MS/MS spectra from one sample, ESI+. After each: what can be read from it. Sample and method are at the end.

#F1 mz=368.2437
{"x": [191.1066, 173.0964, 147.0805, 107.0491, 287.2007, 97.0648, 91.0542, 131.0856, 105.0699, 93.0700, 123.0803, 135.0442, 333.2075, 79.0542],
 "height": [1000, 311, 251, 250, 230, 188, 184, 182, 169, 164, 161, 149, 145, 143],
 "assignment": ["C12H15O2+ (loss of C8H19NO3)", "C12H13O+ (loss of C8H21NO4)", "C10H11O+", "C7H7O+", "C19H27O2+ (loss of CH7NO3)", "C6H9O+", "C7H7+", "C10H11+", "C8H9+", "C7H9+", "", "C8H7O2+", "C20H29O4+ (loss of H2O + NH3)", "C6H7+"]}
What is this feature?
Ion formula C20H34NO5+; adduct and structure open. Eluted at 4.1 min.

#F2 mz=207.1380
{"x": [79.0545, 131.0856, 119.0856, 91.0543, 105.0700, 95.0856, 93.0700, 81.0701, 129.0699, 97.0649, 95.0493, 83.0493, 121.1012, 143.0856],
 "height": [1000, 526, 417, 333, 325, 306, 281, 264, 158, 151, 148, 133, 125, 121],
 "assignment": ["C6H7+ (loss of C7H12O2)", "C10H11+ (loss of C3H8O2)", "C9H11+ (loss of C4H8O2)", "C7H7+ (loss of C6H12O2)", "C8H9+ (loss of C5H10O2)", "C7H11+ (loss of C6H8O2)", "C7H9+ (loss of C6H10O2)", "C6H9+ (loss of C7H10O2)", "C10H9+ (loss of C3H10O2)", "C6H9O+ (loss of C7H10O)", "C6H7O+ (loss of C7H12O)", "C5H7O+ (loss of C8H12O)", "C9H13+ (loss of C4H6O2)", "C11H11+ (loss of C2H8O2)"]}
What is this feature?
Ion formula C13H19O2+; adduct and structure open. Eluted at 4.1 min.

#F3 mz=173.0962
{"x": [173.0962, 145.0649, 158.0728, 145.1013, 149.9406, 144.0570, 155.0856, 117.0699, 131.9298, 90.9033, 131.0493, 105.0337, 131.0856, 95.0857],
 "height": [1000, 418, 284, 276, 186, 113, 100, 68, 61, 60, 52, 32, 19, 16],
 "assignment": ["C12H13O+ (precursor)", "C10H9O+ (loss of C2H4)", "C11H10O+•", "C11H13+ (loss of CO)", "", "C10H8O+•", "C12H11+ (loss of H2O)", "C9H9+ (loss of C3H4O)", "", "", "C9H7O+ (loss of C3H6)", "C7H5O+ (loss of C5H8)", "C10H11+ (loss of C2H2O)", ""]}
Best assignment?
Ion formula C12H13O+; adduct and structure open. Eluted at 4.2 min.

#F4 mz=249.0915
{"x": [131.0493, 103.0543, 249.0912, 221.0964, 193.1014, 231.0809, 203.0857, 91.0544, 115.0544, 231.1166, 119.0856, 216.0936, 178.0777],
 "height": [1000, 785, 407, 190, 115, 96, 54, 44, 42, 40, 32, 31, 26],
 "assignment": ["C9H7O+ (loss of C8H6O)", "C8H7+ (loss of C9H6O2)", "C17H13O2+ (precursor)", "C16H13O+ (loss of CO)", "C15H13+ (loss of C2O2)", "C17H11O+ (loss of H2O)", "C16H11+ (loss of CH2O2)", "C7H7+ (loss of C10H6O2)", "C9H7+ (loss of C8H6O2)", "", "", "", ""]}
Best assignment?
Ion formula C17H13O2+; adduct and structure open. Eluted at 4.2 min.

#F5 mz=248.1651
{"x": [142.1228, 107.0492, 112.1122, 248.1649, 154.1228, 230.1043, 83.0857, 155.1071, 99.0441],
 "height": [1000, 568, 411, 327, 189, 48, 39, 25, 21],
 "assignment": ["C8H16NO+ (loss of C7H6O)", "C7H7O+ (loss of C8H15NO)", "C7H14N+ (loss of C8H8O2)", "C15H22NO2+ (precursor)", "C9H16NO+ (loss of C6H6O)", "", "", "", ""]}
What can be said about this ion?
C15H22NO2+; most likely C15H21NO2 as [M+H]+. No structure assigned. Eluted at 4.2 min.

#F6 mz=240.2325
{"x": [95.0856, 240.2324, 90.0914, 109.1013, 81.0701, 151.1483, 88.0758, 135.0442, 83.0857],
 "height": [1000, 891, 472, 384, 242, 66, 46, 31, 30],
 "assignment": ["C7H11+ (loss of C8H19NO)", "C15H30NO+ (precursor)", "C4H12NO+ (loss of C11H18)", "C8H13+ (loss of C7H17NO)", "C6H9+ (loss of C9H21NO)", "C11H19+ (loss of C4H11NO)", "C4H10NO+ (loss of C11H20)", "", ""]}
Which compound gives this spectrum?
Ion formula C15H30NO+; adduct and structure open. Eluted at 4.1 min.

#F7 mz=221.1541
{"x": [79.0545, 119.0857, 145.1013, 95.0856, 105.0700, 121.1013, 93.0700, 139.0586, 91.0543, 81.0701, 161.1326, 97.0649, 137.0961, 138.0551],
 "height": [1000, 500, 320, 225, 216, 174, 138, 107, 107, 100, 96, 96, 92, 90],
 "assignment": ["C6H7+ (loss of C8H14O2)", "C9H11+ (loss of C5H10O2)", "C11H13+ (loss of C3H8O2)", "C7H11+ (loss of C7H10O2)", "C8H9+ (loss of C6H12O2)", "C9H13+ (loss of C5H8O2)", "C7H9+ (loss of C7H12O2)", "", "C7H7+ (loss of C7H14O2)", "C6H9+ (loss of C8H12O2)", "C12H17+ (loss of C2H4O2)", "C6H9O+ (loss of C8H12O)", "C9H13O+ (loss of C5H8O)", ""]}
What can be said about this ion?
Ion formula C14H21O2+; adduct and structure open. Eluted at 4.2 min.

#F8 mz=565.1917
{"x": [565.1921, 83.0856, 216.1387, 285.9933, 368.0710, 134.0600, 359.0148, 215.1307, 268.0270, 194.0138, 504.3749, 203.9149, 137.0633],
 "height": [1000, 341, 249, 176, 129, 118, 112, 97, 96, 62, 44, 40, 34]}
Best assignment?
Not annotated. Eluted at 4.2 min.

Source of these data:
Source: Marinobacter
Acquired on: Q Exactive
Preparation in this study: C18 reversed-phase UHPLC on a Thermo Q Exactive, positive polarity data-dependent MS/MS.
Study design: Small molecules were examined in the inhibitory zone of Marinobacter cultures. Cultures appear to be grown with and without 3 mM iron, with A and B series replicates, and compared by LC-MS/MS.
Treatment: iron 3 mM
Dataset: Bacterial inhibitory zone exp 20190118
Tags: bacteria
